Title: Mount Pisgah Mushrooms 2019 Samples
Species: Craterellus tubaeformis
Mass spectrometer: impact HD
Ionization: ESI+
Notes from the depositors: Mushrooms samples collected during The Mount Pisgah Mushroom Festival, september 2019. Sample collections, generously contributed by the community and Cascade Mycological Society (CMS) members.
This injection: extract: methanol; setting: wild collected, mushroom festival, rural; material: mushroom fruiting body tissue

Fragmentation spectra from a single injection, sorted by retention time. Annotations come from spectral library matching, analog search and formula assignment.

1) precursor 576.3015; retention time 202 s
Big peaks (above 25% of base peak): m/z 444.2554 260.1367 [C12H17F3N3+] 576.3013 [precursor] 136.0381 [C5H4N4O+•] 445.2584
Mid-size peaks (5-25%): m/z 426.2444 392.1857 261.1396 244.1047 427.2473
Small peaks (below 5%): m/z 125.0712 [C6H9N2O+] 446.2622 109.0381 393.1889
Identity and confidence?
Ion C30H41F3N5OS+; neutral C30H40F3N5OS, RDBE 12; structure open.

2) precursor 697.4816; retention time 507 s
Big peaks (above 25% of base peak): m/z 599.5018 [C39H67O4+ (loss of H3PO4)] 600.5049
Mid-size peaks (5-25%): m/z 337.2639 263.2223 [C14H31O4+] 601.5084 245.2125 [C14H29O3+] 597.4810 95.0568 109.0756 575.5024 [C37H67O4+] 154.9869 123.0912 163.1266 121.0757
Which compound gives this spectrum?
Ion C39H70O8P+, likely [M+H]+ of C39H69O8P; structure open. Likely class: Glycerophospholipids.

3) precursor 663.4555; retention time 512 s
Big peaks (above 25% of base peak): m/z 495.2633 [C30H40O4P+] 551.3280 [C34H48O4P+] 496.2650 439.1981 607.3914 [C38H56O4P+ (loss of C4H8)] 552.3303
Mid-size peaks (5-25%): m/z 608.3909 440.2010 663.4554 [precursor] 383.1374
Small peaks (below 5%): m/z 497.2695 553.3416 609.3990
Annotation?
C42H63O4P, seen as [M+H]+. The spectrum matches Tris(2,4-di-tert-butylphenyl)phosphate, CC(C)(C)c1ccc(OP(=O)(Oc2ccc(C(C)(C)C)cc2C(C)(C)C)Oc2ccc(C(C)(C)C)cc2C(C)(C)C)c(C(C)(C)C)c1 (MSI level 2). Isomers are not excluded. Compound class: Organic acids and derivatives / Organic phosphoric acids and derivatives.

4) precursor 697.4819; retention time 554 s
Big peaks (above 25% of base peak): m/z 599.5024 [C39H67O4+ (loss of H3PO4)] 600.5062
Mid-size peaks (5-25%): m/z 263.2231 [C14H31O4+] 337.2659 601.5112 95.0569 81.0394 154.9885 [C6H4O3P+] 575.5026 [C37H67O4+] 245.2120 [C14H29O3+]
Small peaks (below 5%): m/z 338.2661 597.4842 123.0918 109.0754
Annotation?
Ion C39H70O8P+, likely [M+H]+ of C39H69O8P; structure open. Likely class: Glycerophospholipids.
